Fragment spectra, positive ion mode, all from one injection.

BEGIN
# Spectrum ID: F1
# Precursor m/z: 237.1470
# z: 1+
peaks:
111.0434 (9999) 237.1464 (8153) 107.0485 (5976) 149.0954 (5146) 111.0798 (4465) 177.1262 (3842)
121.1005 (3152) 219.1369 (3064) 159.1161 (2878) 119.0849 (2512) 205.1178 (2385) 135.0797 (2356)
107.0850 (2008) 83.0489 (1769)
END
Main product ions: 149.0954 C10H13O+, 111.0434 C6H7O2+, 107.0485 C7H7O+. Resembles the [M+H-H2O]+ spectrum of Walleminone (C=C1CC(O)C(O)C(C)C(=O)CC2C1CC2(C)C, m/z 235.1693); the precursor differs by +O -CH2. Ion formula C14H21O3+. The link is tentative. RT = 8.3 min

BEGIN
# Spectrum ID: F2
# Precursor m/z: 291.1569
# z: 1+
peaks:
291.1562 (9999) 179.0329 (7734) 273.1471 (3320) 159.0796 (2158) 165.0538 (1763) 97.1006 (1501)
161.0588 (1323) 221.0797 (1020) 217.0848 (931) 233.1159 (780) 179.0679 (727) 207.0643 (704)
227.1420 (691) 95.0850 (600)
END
Fragments: 273.1471 C17H21O3+, 179.0329 C9H7O4+, 159.0796 C11H11O+. The ion is C17H23O4+. (p = 0.98). RT = 8.3 min

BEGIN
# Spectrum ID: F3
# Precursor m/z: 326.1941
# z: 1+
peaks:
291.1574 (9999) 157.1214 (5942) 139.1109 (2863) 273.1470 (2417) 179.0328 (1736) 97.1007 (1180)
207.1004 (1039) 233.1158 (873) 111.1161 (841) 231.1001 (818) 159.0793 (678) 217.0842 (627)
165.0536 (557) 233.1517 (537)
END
Peaks explained: 291.1574 C17H23O4+, 157.1214 C9H17O2+. The ion is C17H28NO5+. (p = 0.99). RT = 8.4 min

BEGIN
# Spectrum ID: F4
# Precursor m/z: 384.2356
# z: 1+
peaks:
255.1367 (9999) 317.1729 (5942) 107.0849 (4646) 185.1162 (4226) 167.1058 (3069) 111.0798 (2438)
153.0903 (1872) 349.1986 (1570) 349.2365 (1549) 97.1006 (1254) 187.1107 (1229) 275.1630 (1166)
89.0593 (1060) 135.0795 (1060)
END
Assigned ions: 317.1729 C19H25O4+, 255.1367 C17H19O2+. C20H34NO6+; most likely C20H30O6 as [M+NH4]+. No structure assigned. (p = 0.95). RT = 8.4 min

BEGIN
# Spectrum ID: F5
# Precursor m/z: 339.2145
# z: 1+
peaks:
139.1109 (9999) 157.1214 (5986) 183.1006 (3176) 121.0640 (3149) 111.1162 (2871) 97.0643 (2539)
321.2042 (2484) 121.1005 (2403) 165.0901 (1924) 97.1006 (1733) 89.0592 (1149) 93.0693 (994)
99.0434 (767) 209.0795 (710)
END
Fragments: 183.1006 C10H15O3+, 157.1214 C9H17O2+, 139.1109 C9H15O+. The ion is C19H31O5+. (p = 1.00). RT = 8.4 min

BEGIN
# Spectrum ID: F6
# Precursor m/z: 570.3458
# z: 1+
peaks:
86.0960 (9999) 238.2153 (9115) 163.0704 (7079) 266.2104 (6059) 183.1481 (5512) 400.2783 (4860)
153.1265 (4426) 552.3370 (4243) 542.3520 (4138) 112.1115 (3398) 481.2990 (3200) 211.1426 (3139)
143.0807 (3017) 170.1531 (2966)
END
Main product ions: 400.2783 C20H38N3O5+, 266.2104 C16H28NO2+, 238.2153 C15H28NO+, 183.1481 C10H19N2O+, 163.0704 C5H11N2O4+, 86.0960 C5H12N+. C27H48N5O8+; most likely C27H47N5O8 as [M+H]+. No structure assigned. (p = 1.00). RT = 8.4 min

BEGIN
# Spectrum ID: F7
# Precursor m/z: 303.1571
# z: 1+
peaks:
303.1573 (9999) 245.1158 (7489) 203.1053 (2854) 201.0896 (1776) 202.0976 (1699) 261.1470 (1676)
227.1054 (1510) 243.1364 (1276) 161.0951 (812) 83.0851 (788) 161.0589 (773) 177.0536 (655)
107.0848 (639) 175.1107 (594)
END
Assigned ions: 245.1158 C15H17O3+, 203.1053 C13H15O2+, 201.0896 C13H13O2+. The ion is C18H23O4+. (p = 1.00). RT = 8.5 min

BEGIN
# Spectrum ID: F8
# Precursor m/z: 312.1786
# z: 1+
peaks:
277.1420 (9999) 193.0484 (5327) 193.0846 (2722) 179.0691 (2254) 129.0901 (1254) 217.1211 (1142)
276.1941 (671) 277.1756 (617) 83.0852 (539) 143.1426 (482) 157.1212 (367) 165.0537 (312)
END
Main product ions: 277.1420 C16H21O4+, 193.0846 C11H13O3+, 179.0691 C10H11O3+. C16H26NO5+; most likely C16H22O5 as [M+NH4]+. No structure assigned. (p = 0.96). RT = 8.5 min

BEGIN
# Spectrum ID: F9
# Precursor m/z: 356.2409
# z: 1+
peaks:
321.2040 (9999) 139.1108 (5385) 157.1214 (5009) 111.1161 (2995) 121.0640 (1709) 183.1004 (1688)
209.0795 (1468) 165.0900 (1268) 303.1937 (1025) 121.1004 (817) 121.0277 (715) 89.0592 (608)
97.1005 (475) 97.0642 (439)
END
C19H34NO5+; most likely C19H30O5 as [M+NH4]+. No structure assigned. (p = 0.95). RT = 8.5 min

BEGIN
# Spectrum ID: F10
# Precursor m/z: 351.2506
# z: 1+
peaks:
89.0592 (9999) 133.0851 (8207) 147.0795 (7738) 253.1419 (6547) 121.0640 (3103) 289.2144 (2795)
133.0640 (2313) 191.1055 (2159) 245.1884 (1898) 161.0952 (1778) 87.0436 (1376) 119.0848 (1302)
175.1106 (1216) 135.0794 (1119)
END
Peaks explained: 253.1419 C14H21O4+, 147.0795 C10H11O+, 121.0640 C8H9O+. The ion is C21H35O4+. (p = 1.00). RT = 8.5 min

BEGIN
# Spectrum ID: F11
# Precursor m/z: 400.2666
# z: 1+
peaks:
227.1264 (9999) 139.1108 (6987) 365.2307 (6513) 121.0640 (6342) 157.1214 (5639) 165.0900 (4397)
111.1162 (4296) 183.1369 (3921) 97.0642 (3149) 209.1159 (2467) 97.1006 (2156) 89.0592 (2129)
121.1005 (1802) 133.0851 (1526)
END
Main product ions: 365.2307 C21H33O5+, 227.1264 C12H19O4+, 139.1108 C9H15O+, 121.0640 C8H9O+. C21H38NO6+; most likely C21H34O6 as [M+NH4]+. No structure assigned. (p = 0.98). RT = 8.5 min

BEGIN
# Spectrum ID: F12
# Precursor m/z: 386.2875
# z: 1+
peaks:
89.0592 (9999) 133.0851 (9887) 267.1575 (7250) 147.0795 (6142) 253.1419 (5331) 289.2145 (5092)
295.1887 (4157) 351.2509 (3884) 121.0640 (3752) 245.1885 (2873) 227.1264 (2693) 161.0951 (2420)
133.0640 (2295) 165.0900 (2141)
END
Fragment formulas: 351.2509 C21H35O4+, 289.2145 C19H29O2+, 227.1264 C12H19O4+, 161.0951 C11H13O+, 147.0795 C10H11O+, 121.0640 C8H9O+. C21H40NO5+; most likely C21H36O5 as [M+NH4]+. No structure assigned. (p = 1.00). RT = 8.5 min

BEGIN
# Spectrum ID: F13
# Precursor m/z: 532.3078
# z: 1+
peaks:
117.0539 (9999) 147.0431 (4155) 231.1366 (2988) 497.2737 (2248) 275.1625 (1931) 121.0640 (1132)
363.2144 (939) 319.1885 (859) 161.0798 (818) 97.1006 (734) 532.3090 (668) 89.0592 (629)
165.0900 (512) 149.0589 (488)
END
Fragment formulas: 275.1625 C17H23O3+, 231.1366 C15H19O2+, 161.0798 C7H13O4+, 147.0431 C9H7O2+, 121.0640 C8H9O+, 117.0539 C5H9O3+. C26H46NO10+; most likely C26H42O10 as [M+NH4]+. No structure assigned. (p = 0.94). RT = 8.6 min

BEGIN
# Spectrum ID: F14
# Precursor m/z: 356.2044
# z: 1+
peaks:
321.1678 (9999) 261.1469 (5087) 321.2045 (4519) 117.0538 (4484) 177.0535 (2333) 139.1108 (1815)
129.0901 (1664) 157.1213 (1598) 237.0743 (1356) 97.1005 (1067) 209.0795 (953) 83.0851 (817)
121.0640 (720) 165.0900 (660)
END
Peaks explained: 321.1678 C18H25O5+, 261.1469 C16H21O3+. C18H30NO6+; most likely C18H26O6 as [M+NH4]+. No structure assigned. (p = 0.94). RT = 8.6 min

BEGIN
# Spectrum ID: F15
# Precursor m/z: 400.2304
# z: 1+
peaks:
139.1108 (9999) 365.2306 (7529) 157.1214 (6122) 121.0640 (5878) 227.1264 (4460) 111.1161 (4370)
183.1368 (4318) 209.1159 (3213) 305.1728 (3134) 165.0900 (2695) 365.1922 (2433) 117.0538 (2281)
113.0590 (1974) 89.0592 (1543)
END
Assigned ions: 157.1214 C9H17O2+, 139.1108 C9H15O+, 121.0640 C8H9O+. C20H34NO7+; most likely C20H30O7 as [M+NH4]+. No structure assigned. (p = 0.90). RT = 8.6 min

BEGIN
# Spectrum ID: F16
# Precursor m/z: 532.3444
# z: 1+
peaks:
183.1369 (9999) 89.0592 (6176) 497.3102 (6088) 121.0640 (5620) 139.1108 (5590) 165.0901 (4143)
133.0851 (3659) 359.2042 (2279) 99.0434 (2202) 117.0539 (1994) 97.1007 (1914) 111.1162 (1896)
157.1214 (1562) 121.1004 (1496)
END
Assigned ions: 183.1369 C11H19O2+, 165.0901 C10H13O2+, 139.1108 C9H15O+, 133.0851 C6H13O3+, 121.0640 C8H9O+, 89.0592 C4H9O2+. C27H50NO9+; most likely C27H46O9 as [M+NH4]+. No structure assigned. (p = 0.94). RT = 8.6 min

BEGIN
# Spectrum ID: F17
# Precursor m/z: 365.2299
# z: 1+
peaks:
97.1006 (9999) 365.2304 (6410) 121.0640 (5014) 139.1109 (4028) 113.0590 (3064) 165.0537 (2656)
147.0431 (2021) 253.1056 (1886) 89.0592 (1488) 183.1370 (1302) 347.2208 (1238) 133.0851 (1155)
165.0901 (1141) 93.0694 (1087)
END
Fragments: 139.1109 C9H15O+, 121.0640 C8H9O+, 97.1006 C7H13+. The ion is C21H33O5+. (p = 0.99). RT = 8.7 min

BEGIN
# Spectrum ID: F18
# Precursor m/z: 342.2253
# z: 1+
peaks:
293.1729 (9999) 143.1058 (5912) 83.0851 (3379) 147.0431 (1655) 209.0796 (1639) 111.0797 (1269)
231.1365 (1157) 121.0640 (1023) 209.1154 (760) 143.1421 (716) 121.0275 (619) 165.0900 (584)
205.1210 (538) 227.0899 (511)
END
Main product ions: 293.1729 C17H25O4+, 147.0431 C9H7O2+, 143.1058 C8H15O2+, 83.0851 C6H11+. The ion is C18H32NO5+. (p = 1.00). RT = 8.8 min

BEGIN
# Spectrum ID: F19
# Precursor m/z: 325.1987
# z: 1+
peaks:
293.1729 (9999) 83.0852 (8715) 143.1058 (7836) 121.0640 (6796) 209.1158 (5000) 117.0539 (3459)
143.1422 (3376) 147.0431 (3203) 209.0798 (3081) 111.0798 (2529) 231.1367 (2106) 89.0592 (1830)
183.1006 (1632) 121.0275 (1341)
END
Main product ions: 293.1729 C17H25O4+, 143.1058 C8H15O2+, 121.0640 C8H9O+, 83.0852 C6H11+. The ion is C18H29O5+. (p = 0.99). RT = 8.8 min

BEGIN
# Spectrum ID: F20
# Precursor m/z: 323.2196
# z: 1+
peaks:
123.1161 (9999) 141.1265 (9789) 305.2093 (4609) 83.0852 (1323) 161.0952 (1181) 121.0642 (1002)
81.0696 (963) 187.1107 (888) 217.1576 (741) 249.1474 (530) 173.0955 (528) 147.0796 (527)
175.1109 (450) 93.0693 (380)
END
Assigned ions: 141.1265 C9H17O+, 123.1161 C9H15+. The ion is C19H31O4+. (p = 0.99). RT = 8.8 min

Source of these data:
Source given for the study: environmental samples
MS platform: Q Exactive
Preparation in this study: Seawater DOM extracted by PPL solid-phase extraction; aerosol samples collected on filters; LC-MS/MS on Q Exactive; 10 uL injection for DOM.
This injection: bloom: 3; extract: PPL solid-phase extraction; setting: BEAST 2018 mesocosm experiment; material: seawater dissolved organic matter
Title: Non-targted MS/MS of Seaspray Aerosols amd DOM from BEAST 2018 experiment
